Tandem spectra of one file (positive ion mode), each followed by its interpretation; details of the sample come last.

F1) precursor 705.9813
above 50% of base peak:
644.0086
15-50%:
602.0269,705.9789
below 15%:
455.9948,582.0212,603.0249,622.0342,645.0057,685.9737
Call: C19H22FKNO20S2+ fits the precursor and fragments; [M+K]+ of C19H22FNO20S2. Structure not assigned. Elutes at 0.1 min.
Assigned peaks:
603.0249 C17H21FKO20+ loss of C2HNS2
622.0342 C18H21FNO20S+ loss of CHKS
644.0086 C19H22FKO19S+•
645.0057 C18H21FKNO19S+•
685.9737 C19H21KNO20S2+ loss of HF
705.9789 precursor

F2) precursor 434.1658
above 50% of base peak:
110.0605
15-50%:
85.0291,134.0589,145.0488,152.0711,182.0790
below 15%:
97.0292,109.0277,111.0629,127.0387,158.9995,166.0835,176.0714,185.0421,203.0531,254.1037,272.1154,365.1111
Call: C18H28NO11+; most likely C18H27NO11 as [M+H]+. No structure assigned. Estimated probability 0.98. Elutes at 0.4 min.
Assigned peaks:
85.0291 C4H5O2+
97.0292 C5H5O2+
109.0277 C6H5O2+
110.0605 C6H8NO+
127.0387 C6H7O3+
145.0488 C6H9O4+
152.0711 C8H10NO2+
176.0714 C10H10NO2+
365.1111 C17H19NO8+•

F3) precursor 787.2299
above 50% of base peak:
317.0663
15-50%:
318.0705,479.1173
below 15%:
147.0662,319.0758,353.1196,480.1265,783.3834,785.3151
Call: Composition C34H43O21+; not identified further. Likely class: Flavonoids. Estimated probability 1.00. Elutes at 3.5 min.
Structure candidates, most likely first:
COc1cc(-c2oc3cc(OC4OC(COC5OC(C)C(O)C(O)C5O)C(O)C(O)C4O)cc(O)c3c(=O)c2OC2OC(CO)C(O)C(O)C2O)ccc1O as [M+H]+ (12%)
COc1cc(-c2oc3cc(OC4OC(CO)C(O)C(O)C4O)cc(O)c3c(=O)c2OC2OC(COC3OC(C)C(O)C(O)C3O)C(O)C(O)C2O)ccc1O as [M+H]+ (8%)
COc1ccc(-c2oc3cc(OC4OC(CO)C(O)C(O)C4O)cc(O)c3c(=O)c2OC2OC(COC3OC(C)C(O)C(O)C3O)C(O)C(O)C2O)cc1O as [M+H]+ (7%)
COc1cc(-c2[o+]c3cc(O)cc(OC4OC(CO)C(O)C(O)C4O)c3cc2OC2OC(COC3OC(C)C(O)C(O)C3O)C(O)C(O)C2O)cc(O)c1O as [M]+ (7%)
none of these (66%)
Assigned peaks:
317.0663 C16H13O7+
479.1173 C22H23O12+

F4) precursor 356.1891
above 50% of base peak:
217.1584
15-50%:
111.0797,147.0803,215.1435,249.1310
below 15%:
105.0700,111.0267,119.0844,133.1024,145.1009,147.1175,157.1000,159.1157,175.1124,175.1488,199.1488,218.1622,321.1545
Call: Composition C18H30NO4S+; not identified further. Estimated probability 0.93. Elutes at 3.8 min.
Assigned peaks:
105.0700 C8H9+
111.0267 C6H7S+
111.0797 C7H11O+
145.1009 C11H13+
147.0803 C10H11O+
147.1175 C11H15+
175.1124 C12H15O+ loss of C6H15NO3S
175.1488 C13H19+ loss of C5H11NO4S
199.1488 C15H19+ loss of C3H11NO4S
215.1435 C15H19O+ loss of C3H11NO3S
217.1584 C15H21O+ loss of C3H9NO3S
249.1310 C15H21OS+ loss of C3H9NO3

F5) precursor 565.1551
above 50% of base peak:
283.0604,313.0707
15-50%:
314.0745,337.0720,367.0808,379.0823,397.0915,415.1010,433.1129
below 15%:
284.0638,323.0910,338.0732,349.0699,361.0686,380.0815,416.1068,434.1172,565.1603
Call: C26H29O14+; most likely C26H28O14 as [M+H]+. No structure assigned. Estimated probability 0.92. Elutes at 3.8 min.
Structure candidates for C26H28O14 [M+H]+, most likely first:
O=c1cc(-c2ccc(O)cc2)oc2c(C3OC(CO)C(O)C(O)C3OC3OCC(O)C(O)C3O)c(O)cc(O)c12 (33%)
Isovitexin 2''-O-arabinoside, O=c1cc(-c2ccc(O)cc2)oc2cc(O)c(C3OC(CO)C(O)C(O)C3OC3OCC(O)C(O)C3O)c(O)c12 (13%)
none of these (54%)
Assigned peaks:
283.0604 C16H11O5+
313.0707 C17H13O6+
323.0910 C19H15O5+
337.0720 C19H13O6+
367.0808 C20H15O7+ loss of C6H14O7
397.0915 C21H17O8+ loss of C5H12O6
415.1010 C21H19O9+ loss of C5H10O5
433.1129 C21H21O10+ loss of C5H8O4
565.1603 precursor

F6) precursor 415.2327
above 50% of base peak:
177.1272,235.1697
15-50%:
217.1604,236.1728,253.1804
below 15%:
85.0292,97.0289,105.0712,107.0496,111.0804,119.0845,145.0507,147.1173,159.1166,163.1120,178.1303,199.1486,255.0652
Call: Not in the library, but it fragments like 3,5,5-Trimethyl-4-[3-(beta-D-glucopyranosyloxy)butyl]-2-cyclohexene-1-one (CC1=CC(=O)CC(C)(C)C1CCC(C)OC1OC(CO)C(O)C(O)C1O) offset by +42.0106 = +C2H2O. Likely C21H34O8, observed as [M+H]+. The link is tentative. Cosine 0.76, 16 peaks. Elutes at 3.8 min.
Assigned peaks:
85.0292 C4H5O2+
111.0804 C7H11O+
163.1120 C11H15O+
177.1272 C12H17O+
235.1697 C15H23O2+ loss of C6H12O6
253.1804 C15H25O3+ loss of C6H10O5

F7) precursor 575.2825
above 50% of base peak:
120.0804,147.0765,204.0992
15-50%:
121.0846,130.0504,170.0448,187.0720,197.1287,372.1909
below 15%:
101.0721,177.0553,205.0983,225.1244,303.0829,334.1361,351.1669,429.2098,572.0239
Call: C27H39N6O8+; most likely C27H38N6O8 as [M+H]+. No structure assigned. Likely class: Polypeptides. Estimated probability 0.97. Elutes at 4.2 min.
Structure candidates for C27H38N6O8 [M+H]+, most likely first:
CCC(C)C(NC(=O)C1CCC(=O)N1)C(=O)NC(Cc1ccccc1)C(=O)NCC(=O)NC(CCC(N)=O)C(=O)O (in silico) (8%)
CC(C)CC(NC(=O)C1CCC(=O)N1)C(=O)NC(Cc1ccccc1)C(=O)NCC(=O)NC(CCC(N)=O)C(=O)O (in silico) (5%)
none of these (87%)
Assigned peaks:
120.0804 C8H10N+
130.0504 C5H8NO3+
147.0765 C5H11N2O3+
170.0448 C7H8NO4+
177.0553 C10H9O3+
197.1287 C10H17N2O2+
225.1244 C11H17N2O3+
334.1361 C11H20N5O7+
351.1669 C16H23N4O5+
429.2098 C17H29N6O7+ loss of C10H10O

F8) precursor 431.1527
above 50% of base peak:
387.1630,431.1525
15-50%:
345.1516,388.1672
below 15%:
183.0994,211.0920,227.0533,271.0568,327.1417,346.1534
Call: C17H28NaO11+; most likely C17H28O11 as [M+Na]+. No structure assigned. Estimated probability 0.97. Elutes at 4.2 min.
Assigned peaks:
183.0994 C8H16NaO3+
345.1516 C14H26NaO8+ loss of C3H2O3
387.1630 C16H28NaO9+ loss of CO2
431.1525 precursor

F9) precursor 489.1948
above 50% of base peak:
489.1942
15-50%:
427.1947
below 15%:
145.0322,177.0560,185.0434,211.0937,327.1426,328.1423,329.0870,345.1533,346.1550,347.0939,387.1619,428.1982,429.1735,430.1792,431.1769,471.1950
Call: C20H34NaO12+; most likely C20H34O12 as [M+Na]+. No structure assigned. Likely class: Saccharolipids. Estimated probability 0.97. Elutes at 4.3 min.
Assigned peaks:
211.0937 C9H16NaO4+
327.1426 C14H24NaO7+ loss of C6H10O5
347.0939 C12H20NaO10+ loss of C8H14O2
387.1619 C16H28NaO9+ loss of C4H6O3
427.1947 C19H32NaO9+ loss of CH2O3
429.1735 C18H30NaO10+ loss of C2H4O2
489.1942 precursor

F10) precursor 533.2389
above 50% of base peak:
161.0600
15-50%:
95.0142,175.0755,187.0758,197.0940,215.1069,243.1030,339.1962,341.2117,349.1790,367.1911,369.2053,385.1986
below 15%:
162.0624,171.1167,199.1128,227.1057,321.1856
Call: C28H37O10+; most likely C28H36O10 as [M+H]+. No structure assigned. Estimated probability 0.95. Elutes at 4.4 min.
Structure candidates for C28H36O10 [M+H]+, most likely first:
Nomilinic acid, CC(=O)OC(CC(=O)O)C1(C)C(C(C)(C)O)CC(=O)C2(C)C1CCC1(C)C(c3ccoc3)OC(=O)C3OC312 (48%)
CC(=O)OC(C)(C)C1C(=O)CC2(C)C(CCC3(C)C(c4ccoc4)OC(=O)C4OC432)C1(C)C(O)CC(=O)O (6%)
CC(=O)OC1CC2C(C)(C)OC(=O)CC(O)C2(C)C2C(O)CC3(C)C(c4ccoc4)OC(=O)C4OC43C12C (5%)
none of these (41%)
Assigned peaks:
161.0600 C10H9O2+
171.1167 C13H15+
175.0755 C11H11O2+
187.0758 C12H11O2+
199.1128 C14H15O+
215.1069 C14H15O2+
321.1856 C22H25O2+
339.1962 C22H27O3+ loss of C6H10O7
341.2117 C22H29O3+ loss of C6H8O7
349.1790 C23H25O3+ loss of C5H12O7
367.1911 C23H27O4+ loss of C5H10O6
369.2053 C23H29O4+ loss of C5H8O6

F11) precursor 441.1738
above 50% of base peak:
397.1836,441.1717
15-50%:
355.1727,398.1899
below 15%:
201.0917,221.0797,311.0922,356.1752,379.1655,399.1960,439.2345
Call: C19H30NaO10+; most likely C19H30O10 as [M+Na]+. No structure assigned. Estimated probability 0.90. Elutes at 4.4 min.
Assigned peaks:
201.0917 C13H13O2+
355.1727 C16H28NaO7+ loss of C3H2O3
397.1836 C18H30NaO8+ loss of CO2
441.1717 precursor

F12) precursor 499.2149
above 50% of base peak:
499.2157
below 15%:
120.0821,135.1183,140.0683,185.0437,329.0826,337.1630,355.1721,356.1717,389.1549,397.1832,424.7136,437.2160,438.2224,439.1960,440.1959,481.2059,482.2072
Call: C22H36NaO11+; most likely C22H36O11 as [M+Na]+. No structure assigned. Likely class: Saccharolipids. Estimated probability 0.98. Elutes at 4.5 min.
Structure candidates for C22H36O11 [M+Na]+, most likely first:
CC(O)(CC(=O)O)CC(=O)OCC1OC(OC2CC3C(O)CC2(C)C3(C)C)C(O)C(O)C1O (21%)
none of these (79%)
Assigned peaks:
185.0437 C8H9O5+
337.1630 C16H26NaO6+ loss of C6H10O5
355.1721 C16H28NaO7+ loss of C6H8O4
397.1832 C18H30NaO8+ loss of C4H6O3
437.2160 C21H34NaO8+ loss of CH2O3
438.2224 C21H35NaO8+•
439.1960 C22H31O9+ loss of H5NaO2
481.2059 C22H34NaO10+ loss of H2O
499.2157 precursor

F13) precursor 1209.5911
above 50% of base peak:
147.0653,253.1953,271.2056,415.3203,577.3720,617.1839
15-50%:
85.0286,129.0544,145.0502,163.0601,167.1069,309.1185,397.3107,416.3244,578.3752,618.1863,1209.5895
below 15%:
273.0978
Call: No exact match. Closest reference: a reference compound, CC1OC(OC2C(CO)OC(OC3CCC4(C)C(=CCC5C4CCC4(C)C5CC5OC6(CCC(C)(COC7OC(CO)C(O)C(O)C7O)O6)C(C)C54)C3)C(OC3OC(CO)C(O)C(OC4OC(CO)C(O)C(O)C4O)C3O)C2O)C(O)C(O)C1O ([M+H]+ 1225.5848), shifted by -15.9949 (-O). Formula C57H92O27, [M+H]+. The scaffold is a hypothesis. Elutes at 4.6 min.
Assigned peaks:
85.0286 C4H5O2+
129.0544 C6H9O3+
145.0502 C6H9O4+
147.0653 C6H11O4+
163.0601 C6H11O5+
253.1953 C19H25+
271.2056 C19H27O+
273.0978 C12H17O7+
309.1185 C12H21O9+
397.3107 C27H41O2+
415.3203 C27H43O3+
1209.5895 precursor

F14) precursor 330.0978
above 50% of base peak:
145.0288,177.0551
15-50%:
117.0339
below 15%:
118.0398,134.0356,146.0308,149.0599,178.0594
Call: Composition C17H16NO6+; not identified further. Likely class: Cinnamic acids and derivatives. Estimated probability 1.00. Elutes at 4.6 min.
Assigned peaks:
117.0339 C8H5O+
145.0288 C9H5O2+ loss of C8H11NO4
149.0599 C9H9O2+ loss of C8H7NO4
177.0551 C10H9O3+ loss of C7H7NO3

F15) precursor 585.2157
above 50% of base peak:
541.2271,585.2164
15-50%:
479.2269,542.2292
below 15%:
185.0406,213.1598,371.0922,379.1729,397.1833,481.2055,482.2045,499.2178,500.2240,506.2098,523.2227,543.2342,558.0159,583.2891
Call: C25H38NaO14+; most likely C25H38O14 as [M+Na]+. No structure assigned. Estimated probability 0.98. Elutes at 4.7 min.
Assigned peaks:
379.1729 C18H28NaO7+
479.2269 C23H36NaO9+ loss of C2H2O5
499.2178 C24H35O11+ loss of CH3NaO3
541.2271 C24H38NaO12+ loss of CO2
585.2164 precursor

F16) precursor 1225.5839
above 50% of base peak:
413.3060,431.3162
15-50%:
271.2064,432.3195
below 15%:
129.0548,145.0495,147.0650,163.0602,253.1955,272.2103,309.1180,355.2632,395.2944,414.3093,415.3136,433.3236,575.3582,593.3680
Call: C57H92O28, [M+H]+, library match (level 2). SMILES C1(O)C(OC2C(OC3CCC4(C)C(=CCC5C4CCC4(C)C5CC5OC6(CCC(C)(COC7OC(CO)C(O)C(O)C7O)O6)C(C)C54)C3)OC(CO)C(OC3OC(C)C(O)C(O)C3O)C2O)OC(CO)C(O)C1OC1OC(CO)C(O)C(O)C1O Stereochemistry is not determined. (Steroids and steroid derivatives). Elutes at 5.0 min.
Assigned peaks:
129.0548 C6H9O3+
145.0495 C6H9O4+
147.0650 C6H11O4+
163.0602 C6H11O5+
253.1955 C19H25+
271.2064 C19H27O+
309.1180 C12H21O9+
355.2632 C24H35O2+
395.2944 C27H39O2+
413.3060 C27H41O3+
431.3162 C27H43O4+

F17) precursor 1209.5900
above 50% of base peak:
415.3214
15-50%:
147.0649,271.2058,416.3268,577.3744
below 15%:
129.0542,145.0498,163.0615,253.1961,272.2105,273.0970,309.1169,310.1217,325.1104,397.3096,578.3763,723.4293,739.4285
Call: Composition C57H93O27+; not identified further. Likely class: Steroids and steroid derivatives. Estimated probability 0.97. Elutes at 5.1 min.
Structure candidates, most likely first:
CC1CCC2(OC1)OC1CC3C4CC=C5CC(OC6OC(CO)C(OC7OC(CO)C(O)C(OC8OC(COC9OC(CO)C(O)C(O)C9O)C(O)C(O)C8O)C7O)C(O)C6OC6OC(C)C(O)C(O)C6O)CCC5(C)C4CCC3(C)C1C2C as [M+H]+ (8%)
CC1=C(CCC(C)COC2OC(CO)C(O)C(O)C2O)OC2CC3C4CC=C5CC(OC6OC(CO)C(OC7OC(CO)C(O)C(OC8OC(CO)C(O)C(O)C8O)C7O)C(O)C6OC6OC(C)C(O)C(O)C6O)CCC5(C)C4CCC3(C)C12 as [M+H]+ (7%)
Trigoneoside XIIIa, CC(CCC1(O)OC2CC3C4CC=C5CC(OC6OC(CO)C(OC7OC(CO)C(O)C(OC8OC(CO)C(O)C(O)C8O)C7O)C(O)C6OC6OC(C)C(O)C(O)C6O)CCC5(C)C4CCC3(C)C2C1C)COC1OC(CO)C(O)C(O)C1O as [M+H-H2O]+ (5%)
none of these (80%)
Assigned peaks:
129.0542 C6H9O3+
145.0498 C6H9O4+
147.0649 C6H11O4+
253.1961 C19H25+
271.2058 C19H27O+
273.0970 C12H17O7+
397.3096 C27H41O2+
415.3214 C27H43O3+
723.4293 C39H63O12+
739.4285 C39H63O13+

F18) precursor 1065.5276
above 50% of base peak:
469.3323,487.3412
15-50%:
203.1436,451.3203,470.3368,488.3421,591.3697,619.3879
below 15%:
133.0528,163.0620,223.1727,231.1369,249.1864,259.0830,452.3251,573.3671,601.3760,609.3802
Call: Composition C54H81O21+; not identified further. Likely class: Prenol lipids. Estimated probability 0.91. Elutes at 5.5 min.
Structure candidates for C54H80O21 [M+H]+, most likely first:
avenacin A-2, CC1(C=O)CC2C(C)(CC1OC(=O)c1ccccc1)C(O)CC1(C)C3(C)CCC4C(C)(CO)C(OC5OCC(OC6OC(CO)C(O)C(O)C6O)C(O)C5OC5OC(CO)C(O)C(O)C5O)CCC4(C)C3CC3OC321 (10%)
CC1(C=O)CC2(O)C(C)(CCC3(C)C4(C)CCC5C(C)(CO)C(OC6OCC(OC7OC(CO)C(O)C(O)C7O)C(O)C6OC6OC(CO)C(O)C(O)C6O)CCC5(C)C4CC4OC432)CC1OC(=O)c1ccccc1 (9%)
none of these (81%)
Assigned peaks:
203.1436 C14H19O+
451.3203 C30H43O3+
469.3323 C30H45O4+
487.3412 C30H47O5+
591.3697 C37H51O6+
601.3760 C35H53O8+
609.3802 C37H53O7+
619.3879 C28H59O14+

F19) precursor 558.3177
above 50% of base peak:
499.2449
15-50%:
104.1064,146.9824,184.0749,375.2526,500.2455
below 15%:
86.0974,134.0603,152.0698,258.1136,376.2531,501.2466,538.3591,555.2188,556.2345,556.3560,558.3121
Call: Lipid PC 18:1 (C26H50NO8P, [M+Na]+); chains and positions are not fixed. Estimated probability 0.93. Elutes at 5.7 min.
Assigned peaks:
86.0974 C5H12N+
104.1064 C5H14NO+
134.0603 C8H8NO+
146.9824 C2H5NaO4P+
184.0749 C12H10NO+
258.1136 C15H16NO3+
375.2526 C23H35O4+ loss of C3H15NNaO4P
499.2449 C23H41NaO8P+ loss of C3H9N
558.3121 precursor

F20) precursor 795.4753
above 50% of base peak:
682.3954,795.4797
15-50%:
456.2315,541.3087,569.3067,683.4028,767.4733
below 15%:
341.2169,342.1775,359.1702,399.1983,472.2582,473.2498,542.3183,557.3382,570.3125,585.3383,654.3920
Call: C41H63N8O8+; most likely C41H62N8O8 as [M+H]+. No structure assigned. Likely class: Carboxylic acids and derivatives. Estimated probability 0.99. Elutes at 6.1 min.
Structure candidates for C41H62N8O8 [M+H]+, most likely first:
CC(C)CC1N=C(O)C(CC(C)C)N=C(O)C(CC(C)C)N=C(O)CN=C(O)CN=C(O)C(Cc2ccccc2)N=C(O)C2CCCN2C(=O)C2CCCN2C1=O (20%)
CCC(C)C1N=C(O)C(CC(C)C)N=C(O)C(CC(C)C)N=C(O)CN=C(O)CN=C(O)C(Cc2ccccc2)N=C(O)C2CCCN2C(=O)C2CCCN2C1=O (in silico) (5%)
CCC(C)C1N=C(O)C(CC(C)C)N=C(O)CN=C(O)CN=C(O)C(Cc2ccccc2)N=C(O)C2CCCN2C(=O)C2CCCN2C(=O)C(CC(C)C)N=C1O (in silico) (5%)
CCC(C)C1N=C(O)CN=C(O)CN=C(O)C(Cc2ccccc2)N=C(O)C2CCCN2C(=O)C2CCCN2C(=O)C(CC(C)C)N=C(O)C(CC(C)C)N=C1O (in silico) (3%)
none of these (67%)
Assigned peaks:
341.2169 C15H33O8+
342.1775 C14H24N5O5+
399.1983 C16H27N6O6+
473.2498 C23H33N6O5+
542.3183 C25H44N5O8+
557.3382 C35H45N2O4+
795.4797 precursor

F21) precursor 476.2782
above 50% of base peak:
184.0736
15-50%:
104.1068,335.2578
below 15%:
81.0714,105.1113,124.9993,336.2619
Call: Composition C23H43NO7P+; not identified further. Likely class: Glycerophospholipids. Estimated probability 0.93. Elutes at 6.5 min.
Assigned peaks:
104.1068 C5H14NO+
124.9993 C2H6O4P+
184.0736 C5H15NO4P+
335.2578 C21H35O3+ loss of C2H8NO4P

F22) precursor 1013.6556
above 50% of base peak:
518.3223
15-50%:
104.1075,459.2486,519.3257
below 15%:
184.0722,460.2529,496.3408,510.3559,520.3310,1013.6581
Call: Composition C48H100N2NaO14P2+; not identified further. Likely class: Glycerophospholipids. Estimated probability 0.99. Elutes at 7.1 min.
Assigned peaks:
104.1075 C5H14NO+
518.3223 C24H50NNaO7P+
1013.6581 precursor

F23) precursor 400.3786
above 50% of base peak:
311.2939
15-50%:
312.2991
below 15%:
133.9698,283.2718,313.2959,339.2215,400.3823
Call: Composition C24H50NO3+; not identified further. Estimated probability 0.99. Elutes at 8.4 min.
Structure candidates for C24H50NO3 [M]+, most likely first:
2-hydroxyethyl-dimethyl-(2-octadecanoyloxyethyl)azanium, CCCCCCCCCCCCCCCCCC(=O)OCC[N+](C)(C)CCO (46%)
none of these (54%)
Assigned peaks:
311.2939 C20H39O2+ loss of C4H11NO
400.3823 precursor

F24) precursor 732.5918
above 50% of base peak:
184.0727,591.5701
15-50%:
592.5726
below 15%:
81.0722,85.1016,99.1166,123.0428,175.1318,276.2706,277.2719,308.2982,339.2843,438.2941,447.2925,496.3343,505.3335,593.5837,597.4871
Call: The ion is best explained as C41H83NO7P+. Elutes at 10.2 min.
Assigned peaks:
85.1016 C6H13+
99.1166 C7H15+
184.0727 C5H15NO4P+
591.5701 C39H75O3+ loss of C2H8NO4P
597.4871 C32H70O7P+ loss of C9H13N

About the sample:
Source given for the study: food metagenome
Acquired on: maXis
Method: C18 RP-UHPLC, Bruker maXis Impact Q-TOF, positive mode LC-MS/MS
Extract: ethanol
Material: food and beverage
Dataset: Global Foodomics dataset 3500
Tags: food
